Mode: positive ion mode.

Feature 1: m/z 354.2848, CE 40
55.055 (4), 57.071 (6) (C4H9+), 59.050 (36) (C3H7O+), 87.045 (12) (C4H7O2+), 89.060 (2), 101.097 (3), 103.076 (100) (C5H11O2+), 119.071 (4), 163.133 (4), 175.133 (4)
Best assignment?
Ion C17H40NO6+, likely [M+NH4]+ of C17H36O6; structure open. Likely class: Organooxygen compounds. (p = 0.95). RT 176 s.
Candidates for C17H36O6 [M+NH4]+, with the chance of each: CCCCOCCOCCOCOCCOCCOCCCC (38%); not listed (62%)

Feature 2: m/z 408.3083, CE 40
57.071 (31) (C4H9+), 81.019 (53) (CH5O4+), 87.117 (21) (C6H15+), 89.061 (76), 94.027 (39) (C3H5NNaO+), 133.087 (32), 195.123 (100), 250.177 (53), 301.793 (44)
What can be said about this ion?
The ion is C22H43NNaO4+. Another ion of the same compound would help confirm this. (p = 0.92). RT 176 s.

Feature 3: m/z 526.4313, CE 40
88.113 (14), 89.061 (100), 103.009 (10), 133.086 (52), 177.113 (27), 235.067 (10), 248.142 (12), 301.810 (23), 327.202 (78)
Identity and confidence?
Ion C27H60NO8+, likely [M+NH4]+ of C27H56O8; structure open. Likely class: Organooxygen compounds. (p = 0.95). RT 178 s.
Candidates for C27H56O8 [M+NH4]+, with the chance of each: CCCCCCCCCCCCCOCCOCCOCCOCCOCCOCCOCCO (19%); CCCCCCCCCCCC(C)OCCOCCOCCOCCOCCOCCOCCO (in silico) (10%); not listed (71%)

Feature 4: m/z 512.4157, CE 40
89.060 (100) (C4H9O2+), 102.129 (22), 122.880 (18), 133.087 (43) (C6H13O3+), 134.985 (16), 301.801 (25), 327.202 (72) (C14H31O8+), 369.692 (18)
What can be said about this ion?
The ion is C26H58NO8+. Likely class: Organooxygen compounds. (p = 0.99). RT 179 s.

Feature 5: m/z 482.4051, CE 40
50.929 (7), 86.021 (8), 89.061 (100), 112.111 (7), 133.087 (43), 157.116 (10), 177.111 (13), 266.011 (7), 283.176 (82) (C12H27O7+), 301.796 (16)
Which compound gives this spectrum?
Ion C25H56NO7+, likely [M+NH4]+ of C25H52O7; structure open. Likely class: Organooxygen compounds. (p = 0.91). RT 179 s.
Candidates for C25H52O7 [M+NH4]+, with the chance of each: CCCCCCCCCCCCCOCCOCCOCCOCCOCCOCCO (28%); CCCCCCCCCCCC(C)OCCOCCOCCOCCOCCOCCO (in silico) (6%); not listed (66%)

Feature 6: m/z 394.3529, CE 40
88.902 (21), 89.061 (90), 113.060 (31) (C6H9O2+), 133.087 (28), 195.123 (100) (C8H19O5+), 301.802 (31)
Best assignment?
Ion C21H48NO5+, likely [M+NH4]+ of C21H44O5; structure open. Likely class: Organooxygen compounds. (p = 0.93). RT 180 s.
Candidates for C21H44O5 [M+NH4]+, with the chance of each: 2-[2-[2-(2-tridecoxyethoxy)ethoxy]ethoxy]ethanol, CCCCCCCCCCCCCOCCOCCOCCOCCO (9%); 2-[2-[2-(2-tridecan-7-yloxyethoxy)ethoxy]ethoxy]ethanol, CCCCCCC(CCCCCC)OCCOCCOCCOCCO (6%); CCCCCCCCCCCC(C)OCCOCCOCCOCCO (in silico) (4%); not listed (81%)

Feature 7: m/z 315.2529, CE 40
55.055 (11) (C4H7+), 67.055 (14) (C5H7+), 69.071 (47) (C5H9+), 81.071 (26) (C6H9+), 88.113 (20), 93.071 (21) (C7H9+), 97.102 (10) (C7H13+), 107.086 (12) (C8H11+), 121.102 (41) (C9H13+), 139.112 (43) (C9H15O+), 157.123 (13) (C9H17O2+ (*CCCCC(=O)OCCCC)), 203.128 (100) (C10H19O4+), 259.191 (41) (C14H27O4+ (*OC(=O)CCCCCCCCC(=O)OCCCC)), 301.786 (14)
Best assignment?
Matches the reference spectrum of Dibutyl sebacate. Formula C18H34O4, ion [M+H]+, structure CCCCOC(=O)CCCCCCCCC(=O)OCCCC. (Lipids and lipid-like molecules > Fatty Acyls). RT 180 s.

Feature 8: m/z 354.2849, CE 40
55.055 (4), 57.071 (6) (C4H9+), 59.050 (39) (C3H7O+), 87.045 (13) (C4H7O2+), 89.060 (3), 101.097 (2), 103.076 (100) (C5H11O2+), 119.071 (3), 163.133 (3), 175.133 (3)
Best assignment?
Ion C17H40NO6+, likely [M+NH4]+ of C17H36O6; structure open. Likely class: Organooxygen compounds. (p = 0.95). RT 180 s.
Candidates for C17H36O6 [M+NH4]+, with the chance of each: CCCCOCCOCCOCOCCOCCOCCCC (38%); not listed (62%)

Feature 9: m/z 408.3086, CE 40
57.071 (28) (C4H9+), 61.913 (23), 75.910 (25), 81.020 (30) (CH5O4+), 89.061 (97), 133.086 (47), 154.919 (27), 195.124 (100), 284.281 (28), 301.794 (49)
Annotation?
The ion is C22H43NNaO4+. Another ion of the same compound would help confirm this. (p = 0.93). RT 180 s.

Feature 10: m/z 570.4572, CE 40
89.061 (100) (C4H9O2+), 133.086 (55) (C6H13O3+), 177.113 (26) (C8H17O4+), 301.784 (27), 371.228 (62)
Which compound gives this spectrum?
Ion C29H64NO9+, likely [M+NH4]+ of C29H60O9; structure open. Likely class: Organooxygen compounds. (p = 0.94). RT 180 s.
Candidates for C29H60O9 [M+NH4]+, with the chance of each: CCCCCCCCCCCC(C)OCCOCCOCCOCCOCCOCCOCCOCCO (26%); CCCCCCCCCCCCCOCCOCCOCCOCCOCCOCCOCCOCCO (14%); CCCCCCCCCCC(CC)OCCOCCOCCOCCOCCOCCOCCOCCO (in silico) (4%); CCCCCCC(CCCCCC)OCCOCCOCCOCCOCCOCCOCCOCCO (in silico) (3%); not listed (53%)

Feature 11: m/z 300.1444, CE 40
79.020 (2), 89.061 (4) (C4H9O2+), 93.058 (11) (C6H7N+•), 106.066 (49) (C7H8N+), 143.092 (2), 268.992 (3), 281.024 (3), 282.134 (4) (C14H20NO5+), 300.145 (100) (precursor)
What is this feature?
Formula C14H21NO6 ([M+H]+), rings plus double bonds: 5. No structure assigned. RT 182 s.

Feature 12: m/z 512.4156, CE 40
89.061 (100) (C4H9O2+), 104.893 (12), 133.086 (45) (C6H13O3+), 177.114 (14) (C8H17O4+), 204.825 (13), 327.202 (41) (C14H31O8+)
Best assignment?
Ion C26H58NO8+, likely [M+NH4]+ of C26H54O8; structure open. Likely class: Organooxygen compounds. (p = 0.95). RT 183 s.
Candidates for C26H54O8 [M+NH4]+, with the chance of each: Dodecylheptaglycol, CCCCCCCCCCCCOCCOCCOCCOCCOCCOCCOCCO (30%); CCCCCCCCCCC(C)OCCOCCOCCOCCOCCOCCOCCO (in silico) (5%); not listed (65%)

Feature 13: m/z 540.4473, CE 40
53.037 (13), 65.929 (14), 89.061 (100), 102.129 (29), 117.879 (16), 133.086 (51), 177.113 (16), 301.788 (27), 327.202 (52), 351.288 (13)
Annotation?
The ion is C28H62NO8+. Likely class: Organooxygen compounds. (p = 0.98). RT 184 s.

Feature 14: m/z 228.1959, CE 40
55.055 (28) (C4H7+), 67.055 (54) (C5H7+), 69.071 (22) (C5H9+), 81.071 (58) (C6H9+), 83.086 (39) (C6H11+), 95.086 (100) (C7H11+), 97.102 (20) (C7H13+), 106.066 (34), 109.102 (45) (C8H13+), 141.000 (27), 170.028 (18), 175.149 (44) (C13H19+), 186.058 (27), 193.160 (21) (C13H21O+)
What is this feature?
The ion is C13H26NO2+. (p = 1.00). RT 184 s.

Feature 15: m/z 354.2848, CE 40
55.055 (4), 57.071 (6) (C4H9+), 59.050 (38) (C3H7O+), 87.045 (14) (C4H7O2+), 89.060 (3), 103.076 (100) (C5H11O2+), 119.071 (4), 163.133 (3), 175.133 (4)
What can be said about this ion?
Ion C17H40NO6+, likely [M+NH4]+ of C17H36O6; structure open. Likely class: Organooxygen compounds. (p = 0.95). RT 184 s.
Candidates for C17H36O6 [M+NH4]+, with the chance of each: CCCCOCCOCCOCOCCOCCOCCCC (38%); not listed (62%)

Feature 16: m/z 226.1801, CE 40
67.055 (71) (C5H7+), 69.071 (35) (C5H9+), 79.055 (42) (C6H7+), 81.071 (100) (C6H9+), 83.086 (44) (C6H11+), 93.071 (63) (C7H9+), 95.086 (92) (C7H11+), 107.086 (60) (C8H11+), 131.086 (42) (C10H11+), 163.148 (34) (C12H19+), 173.133 (79) (C13H17+), 180.175 (35) (C12H22N+), 209.155 (37) (C13H21O2+), 226.180 (98) (precursor)
What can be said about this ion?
The ion is C13H24NO2+. (p = 1.00). RT 186 s.

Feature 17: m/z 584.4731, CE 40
57.071 (17) (C4H9+), 88.113 (61), 89.060 (100) (C4H9O2+), 133.087 (51) (C6H13O3+), 140.997 (17), 177.113 (21) (C8H17O4+), 199.997 (19), 301.777 (20), 371.228 (58)
What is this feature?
The ion is C30H66NO9+. Likely class: Organooxygen compounds. (p = 0.97). RT 187 s.

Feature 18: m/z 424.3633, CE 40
57.071 (8) (C4H9+), 58.066 (8), 88.113 (100), 89.060 (21), 90.976 (8), 133.086 (18), 239.149 (34), 301.802 (14)
Which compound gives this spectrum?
The ion is C22H50NO6+. Likely class: Organooxygen compounds. (p = 0.99). RT 187 s.

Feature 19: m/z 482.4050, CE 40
88.113 (9), 89.060 (100), 102.129 (11), 133.086 (46), 177.113 (22), 197.839 (7), 218.256 (8), 277.122 (9), 283.176 (93) (C12H27O7+), 301.802 (13), 310.263 (8), 441.301 (10)
What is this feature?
Ion C25H56NO7+, likely [M+NH4]+ of C25H52O7; structure open. Likely class: Organooxygen compounds. (p = 0.92). RT 188 s.
Candidates for C25H52O7 [M+NH4]+, with the chance of each: CCCCCCCCCCCCCOCCOCCOCCOCCOCCOCCO (28%); CCCCCCCCCCCC(C)OCCOCCOCCOCCOCCOCCO (in silico) (6%); not listed (66%)

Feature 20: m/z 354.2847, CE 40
55.055 (3), 57.071 (7) (C4H9+), 59.050 (37) (C3H7O+), 87.045 (11) (C4H7O2+), 89.060 (3), 101.097 (3), 103.076 (100) (C5H11O2+), 119.070 (3), 163.133 (4), 175.133 (5) (C9H19O3+)
What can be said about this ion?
Ion C17H40NO6+, likely [M+NH4]+ of C17H36O6; structure open. Likely class: Organooxygen compounds. (p = 0.95). RT 189 s.
Candidates for C17H36O6 [M+NH4]+, with the chance of each: CCCCOCCOCCOCOCCOCCOCCCC (38%); not listed (62%)

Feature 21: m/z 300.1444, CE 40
75.034 (2), 89.061 (4) (C4H9O2+), 93.058 (9) (C6H7N+•), 106.066 (40) (C7H8N+), 282.135 (6) (C14H20NO5+), 300.145 (100) (precursor)
Best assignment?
Best formula C14H21NO6 as [M+H]+; not identified further. RT 191 s.

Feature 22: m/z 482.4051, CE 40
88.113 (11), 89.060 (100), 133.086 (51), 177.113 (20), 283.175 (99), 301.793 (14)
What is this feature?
Ion C25H56NO7+, likely [M+NH4]+ of C25H52O7; structure open. Likely class: Organooxygen compounds. (p = 0.93). RT 192 s.
Candidates for C25H52O7 [M+NH4]+, with the chance of each: CCCCCCCCCCCCCOCCOCCOCCOCCOCCOCCO (28%); CCCCCCCCCCCC(C)OCCOCCOCCOCCOCCOCCO (in silico) (6%); not listed (66%)

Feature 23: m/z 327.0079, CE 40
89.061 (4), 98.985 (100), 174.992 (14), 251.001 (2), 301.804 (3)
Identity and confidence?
The ion is C9H19Cl3O4P+. Likely class: Organic phosphoric acids and derivatives. (p = 0.98). RT 192 s.
Candidates for C9H18Cl3O4P [M+H]+, with the chance of each: Tris(1-chloro-2-propyl)phosphate, CC(CCl)OP(=O)(OC(C)CCl)OC(C)CCl (28%); bis(1-chloropropan-2-yl) 2-chloropropyl phosphate, CC(Cl)COP(=O)(OC(C)CCl)OC(C)CCl (5%); Tris(2-chloropropyl) phosphate, CC(Cl)COP(=O)(OCC(C)Cl)OCC(C)Cl (4%); not listed (63%)

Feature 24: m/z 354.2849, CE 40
55.055 (2), 57.071 (6) (C4H9+), 59.050 (36) (C3H7O+), 87.045 (11) (C4H7O2+), 89.061 (2), 101.097 (3), 103.076 (100) (C5H11O2+), 119.071 (3), 163.133 (2), 175.133 (4)
Best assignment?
Ion C17H40NO6+, likely [M+NH4]+ of C17H36O6; structure open. Likely class: Organooxygen compounds. (p = 0.95). RT 193 s.
Candidates for C17H36O6 [M+NH4]+, with the chance of each: CCCCOCCOCCOCOCCOCCOCCCC (38%); not listed (62%)

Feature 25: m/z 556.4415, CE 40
52.032 (17), 88.113 (24), 89.060 (100) (C4H9O2+), 94.028 (22), 106.066 (29), 132.094 (22) (C10H12+•), 133.086 (53) (C6H13O3+), 177.113 (24) (C8H17O4+), 301.781 (20), 371.230 (44) (C16H35O9+)
Identity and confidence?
The ion is C28H62NO9+. Likely class: Organooxygen compounds. (p = 1.00). RT 193 s.

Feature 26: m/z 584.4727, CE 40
67.947 (18), 89.060 (100) (C4H9O2+), 133.086 (47) (C6H13O3+), 137.066 (17), 301.787 (47), 371.228 (32) (C16H35O9+), 394.912 (21)
What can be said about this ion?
Ion C30H66NO9+, likely [M+NH4]+ of C30H62O9; structure open. Likely class: Organooxygen compounds. (p = 0.93). RT 194 s.
Candidates for C30H62O9 [M+NH4]+, with the chance of each: CCCCCCCCCCCCCCOCCOCCOCCOCCOCCOCCOCCOCCO (48%); not listed (52%)

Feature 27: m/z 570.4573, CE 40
89.060 (100) (C4H9O2+), 103.946 (12), 112.873 (11), 133.086 (57) (C6H13O3+), 134.880 (13), 177.113 (23) (C8H17O4+), 301.804 (26), 331.055 (11), 371.228 (50) (C16H35O9+), 540.241 (13)
What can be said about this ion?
Ion C29H64NO9+, likely [M+NH4]+ of C29H60O9; structure open. Likely class: Organooxygen compounds. (p = 0.92). RT 195 s.
Candidates for C29H60O9 [M+NH4]+, with the chance of each: CCCCCCCCCCCC(C)OCCOCCOCCOCCOCCOCCOCCOCCO (26%); CCCCCCCCCCCCCOCCOCCOCCOCCOCCOCCOCCOCCO (14%); CCCCCCCCCCC(CC)OCCOCCOCCOCCOCCOCCOCCOCCO (in silico) (4%); CCCCCCC(CCCCCC)OCCOCCOCCOCCOCCOCCOCCOCCO (in silico) (3%); not listed (53%)

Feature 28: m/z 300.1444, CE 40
89.061 (4) (C4H9O2+), 93.058 (9) (C6H7N+•), 106.066 (46) (C7H8N+), 199.047 (3), 282.135 (4) (C14H20NO5+), 300.145 (100) (precursor)
Which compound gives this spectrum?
Ion C14H22NO6+; neutral C14H21NO6, RDBE 5; structure open. RT 195 s.

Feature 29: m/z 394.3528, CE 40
88.113 (19), 89.061 (80), 113.061 (25) (C6H9O2+), 133.087 (26), 137.087 (18), 195.123 (100) (C8H19O5+), 203.202 (15) (C12H27O2+), 301.779 (25), 315.754 (17)
Identity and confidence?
Ion C21H48NO5+, likely [M+NH4]+ of C21H44O5; structure open. Likely class: Organooxygen compounds. (p = 0.91). RT 195 s.
Candidates for C21H44O5 [M+NH4]+, with the chance of each: 2-[2-[2-(2-tridecoxyethoxy)ethoxy]ethoxy]ethanol, CCCCCCCCCCCCCOCCOCCOCCOCCO (8%); 2-[2-[2-(2-tridecan-7-yloxyethoxy)ethoxy]ethoxy]ethanol, CCCCCCC(CCCCCC)OCCOCCOCCOCCO (6%); CCCCCCCCCCCC(C)OCCOCCOCCOCCO (in silico) (4%); not listed (82%)

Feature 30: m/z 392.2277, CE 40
69.034 (11) (C4H5O+), 113.060 (100) (C6H9O2+), 149.024 (5) (C8H5O3+)
Annotation?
The ion is C18H34NO8+. (p = 0.93). RT 195 s.

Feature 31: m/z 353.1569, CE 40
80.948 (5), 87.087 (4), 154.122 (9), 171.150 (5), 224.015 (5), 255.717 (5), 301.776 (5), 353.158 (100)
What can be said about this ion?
No annotation. RT 196 s.

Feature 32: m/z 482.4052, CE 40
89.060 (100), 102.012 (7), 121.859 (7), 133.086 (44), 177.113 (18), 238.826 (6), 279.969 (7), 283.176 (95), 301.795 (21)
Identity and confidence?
Ion C25H56NO7+, likely [M+NH4]+ of C25H52O7; structure open. Likely class: Organooxygen compounds. (p = 0.91). RT 196 s.
Candidates for C25H52O7 [M+NH4]+, with the chance of each: CCCCCCCCCCCCCOCCOCCOCCOCCOCCOCCO (28%); CCCCCCCCCCCC(C)OCCOCCOCCOCCOCCOCCO (in silico) (6%); not listed (66%)

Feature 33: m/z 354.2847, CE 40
55.055 (3), 57.071 (6) (C4H9+), 59.050 (39) (C3H7O+), 87.045 (15) (C4H7O2+), 89.061 (3), 101.097 (3), 103.076 (100) (C5H11O2+), 119.071 (4), 163.133 (3), 175.134 (3), 301.806 (2)
What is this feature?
Ion C17H40NO6+, likely [M+NH4]+ of C17H36O6; structure open. Likely class: Organooxygen compounds. (p = 0.95). RT 197 s.
Candidates for C17H36O6 [M+NH4]+, with the chance of each: CCCCOCCOCCOCOCCOCCOCCCC (38%); not listed (62%)

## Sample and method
MS platform: Thermo Q Exactive HF hybrid Orbitrap
Run type: blank
Title: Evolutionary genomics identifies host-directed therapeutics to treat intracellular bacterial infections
